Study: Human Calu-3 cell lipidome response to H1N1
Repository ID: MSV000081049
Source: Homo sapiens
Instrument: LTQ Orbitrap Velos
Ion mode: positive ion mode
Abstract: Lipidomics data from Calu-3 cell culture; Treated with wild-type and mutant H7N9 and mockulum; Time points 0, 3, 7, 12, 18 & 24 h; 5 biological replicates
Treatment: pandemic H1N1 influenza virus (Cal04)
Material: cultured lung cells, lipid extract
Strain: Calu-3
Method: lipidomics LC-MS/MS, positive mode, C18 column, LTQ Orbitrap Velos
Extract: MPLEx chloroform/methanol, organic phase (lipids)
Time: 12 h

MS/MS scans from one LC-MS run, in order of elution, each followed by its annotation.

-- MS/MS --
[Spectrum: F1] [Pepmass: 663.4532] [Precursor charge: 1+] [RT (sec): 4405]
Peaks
(95.0857,6)
(109.1013,5)
(439.2029,18) (C26H32O4P+)
(495.2654,100) (C30H40O4P+)
(551.3279,51) (C34H48O4P+)
(607.3902,11) (C38H56O4P+ (C4H8 lost))
-> Neutral formula C42H63O4P ([M+H]+); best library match Tris(2,4-di-tert-butylphenyl)phosphate, SMILES CC(C)(C)c1ccc(OP(=O)(Oc2ccc(C(C)(C)C)cc2C(C)(C)C)Oc2ccc(C(C)(C)C)cc2C(C)(C)C)c(C(C)(C)C)c1. Class: Organic acids and derivatives / Organic phosphoric acids and derivatives.

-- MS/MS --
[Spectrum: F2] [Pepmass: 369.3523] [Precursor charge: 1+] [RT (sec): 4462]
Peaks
(95.0857,6) (C7H11+)
(109.1013,8) (C8H13+)
(123.1169,4) (C9H15+)
(135.1168,12) (C10H15+)
(147.1168,13) (C11H15+)
(149.1324,6) (C11H17+)
(161.1324,14) (C12H17+)
(175.1481,6) (C13H19+)
(189.1637,5) (C14H21+)
(203.1792,5) (C15H23+)
(215.1791,6) (C16H23+)
(233.2263,5) (C17H29+)
(243.2104,6) (C18H27+)
(257.2260,5) (C19H29+)
(259.2419,6) (C19H31+)
(287.2733,5) (C21H35+ (C6H10 lost))
(327.0778,7)
(369.3514,100) (C27H45+ (precursor))
-> Ion formula C27H45+; adduct and structure open. Likely class: Steroids and steroid derivatives.

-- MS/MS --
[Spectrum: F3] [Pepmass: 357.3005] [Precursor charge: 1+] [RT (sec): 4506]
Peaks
(95.0859,9) (C7H11+)
(115.0390,100) (C5H7O3+)
(121.1012,6) (C9H13+)
(149.1333,8) (C11H17+)
(171.8650,5)
(206.0239,5)
(207.9635,5)
(272.9120,9)
(287.0067,19)
(290.9229,6)
(316.8878,5)
(317.0146,7)
(332.9308,8)
(339.2331,5)
(339.2620,5)
-> Ion C21H41O4+, likely [M+H]+ of C21H40O4; structure open. Likely class: Fatty Acyls.

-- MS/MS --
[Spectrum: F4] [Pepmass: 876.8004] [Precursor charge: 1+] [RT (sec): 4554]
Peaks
(95.0856,19) (C7H11+)
(97.1010,9) (C7H13+)
(109.1013,9) (C8H13+)
(121.1014,7) (C9H13+)
(123.1165,6) (C9H15+)
(135.1171,5) (C10H15+)
(184.0733,49)
(239.2354,5)
(247.2428,5) (C18H31+)
(265.2532,15) (C18H33O+)
(577.5184,100) (C37H69O4+)
(603.5334,40) (C39H71O4+)
(605.5453,6)
(817.6035,4)
-> [M+NH4]+ of TG 52:2, C55H102O6 (rule-based lipid annotation).

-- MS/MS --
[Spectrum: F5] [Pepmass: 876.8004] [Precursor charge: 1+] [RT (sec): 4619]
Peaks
(95.0856,18) (C7H11+)
(97.1011,11) (C7H13+)
(109.1017,14) (C8H13+)
(121.1009,13) (C9H13+)
(123.1165,9) (C9H15+)
(135.1171,9) (C10H15+)
(146.9815,13)
(149.1330,6) (C11H17+)
(184.0730,92)
(206.9565,4)
(232.8366,4)
(254.0402,5)
(265.2512,20) (C18H33O+)
(475.1467,5)
(508.8553,4)
(575.5095,8)
(577.5184,100) (C37H69O4+)
(603.5331,53) (C39H71O4+)
-> triacylglycerol; TG 52:2; C55H102O6; [M+NH4]+.

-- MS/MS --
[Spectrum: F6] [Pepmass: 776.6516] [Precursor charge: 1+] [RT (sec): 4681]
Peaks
(124.9998,5) (C2H6O4P+)
(184.0732,100) (C5H15NO4P+)
(185.0767,5)
-> [M+H]+ of PC O-36:0, C44H90NO7P (rule-based lipid annotation).

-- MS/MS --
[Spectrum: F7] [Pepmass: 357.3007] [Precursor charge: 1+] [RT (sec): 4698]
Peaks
(95.0856,8) (C7H11+)
(109.1015,5) (C8H13+)
(115.0390,100) (C5H7O3+)
(121.1013,5) (C9H13+)
(123.1166,6) (C9H15+)
(134.8316,5)
(147.1165,5) (C11H15+)
(217.1607,4)
(220.7874,4)
(272.9148,8)
(274.9693,10)
(281.9656,5)
(287.0063,23)
(288.0025,5)
(314.9264,8)
(315.0090,7)
(317.0146,6)
(357.3032,10) (C21H41O4+ (precursor))
-> Ion C21H41O4+, likely [M+H]+ of C21H40O4; structure open. Likely class: Fatty Acyls.

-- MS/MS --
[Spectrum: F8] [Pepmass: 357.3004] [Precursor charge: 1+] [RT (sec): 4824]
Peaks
(93.0703,6) (C7H9+)
(95.0856,7) (C7H11+)
(109.1017,9) (C8H13+)
(115.0391,100) (C5H7O3+)
(116.9685,5)
(123.1177,5) (C9H15+)
(135.1173,5) (C10H15+)
(224.9783,5)
(239.0706,5)
(270.9772,5)
(272.9155,7)
(274.9683,10)
(287.0067,25)
(290.9259,6)
(296.9174,6)
(314.9244,7)
(317.0161,5)
(332.9366,9)
-> Ion C21H41O4+, likely [M+H]+ of C21H40O4; structure open. Likely class: Fatty Acyls.

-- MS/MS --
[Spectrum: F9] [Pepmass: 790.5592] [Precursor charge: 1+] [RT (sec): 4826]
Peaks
(128.1071,6) (C7H14NO+)
(133.0859,7)
(184.0730,100) (C5H15NO4P+)
(185.0765,10)
-> Ion C42H81NO10P+, likely [M+H]+ of C42H80NO10P; structure open. Likely class: Glycerophospholipids.

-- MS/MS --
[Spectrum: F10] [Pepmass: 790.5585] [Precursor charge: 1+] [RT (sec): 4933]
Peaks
(128.1070,5) (C7H14NO+)
(133.0858,5)
(184.0731,100) (C5H15NO4P+)
(185.0770,12)
-> Ion C42H81NO10P+, likely [M+H]+ of C42H80NO10P; structure open. Likely class: Glycerophospholipids.

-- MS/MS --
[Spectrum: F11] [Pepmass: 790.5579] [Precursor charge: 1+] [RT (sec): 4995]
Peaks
(128.1068,6) (C7H14NO+)
(133.0862,5)
(184.0730,100) (C5H15NO4P+)
(185.0767,10)
(186.0754,4)
-> Ion C42H81NO10P+, likely [M+H]+ of C42H80NO10P; structure open. Likely class: Glycerophospholipids.

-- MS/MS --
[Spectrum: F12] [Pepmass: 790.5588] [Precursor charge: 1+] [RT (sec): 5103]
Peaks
(128.1074,6) (C7H14NO+)
(133.0862,4)
(184.0730,100) (C5H15NO4P+)
(185.0769,12)
(186.0782,4)
(649.5151,5) (C36H74O7P+)
-> Ion C42H81NO10P+, likely [M+H]+ of C42H80NO10P; structure open. Likely class: Glycerophospholipids.

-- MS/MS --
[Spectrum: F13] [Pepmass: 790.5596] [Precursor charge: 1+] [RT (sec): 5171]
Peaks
(128.1068,7) (C7H14NO+)
(133.0860,6)
(184.0732,100) (C5H15NO4P+)
(185.0771,9)
(186.0767,5)
-> Ion C42H81NO10P+, likely [M+H]+ of C42H80NO10P; structure open. Likely class: Glycerophospholipids.

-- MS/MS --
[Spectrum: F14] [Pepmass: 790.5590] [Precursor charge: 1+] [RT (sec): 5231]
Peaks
(128.1070,6) (C7H14NO+)
(133.0859,7)
(184.0732,100) (C5H15NO4P+)
(185.0771,13)
(790.5559,4) (C42H81NO10P+ (precursor))
-> Ion C42H81NO10P+, likely [M+H]+ of C42H80NO10P; structure open. Likely class: Glycerophospholipids.
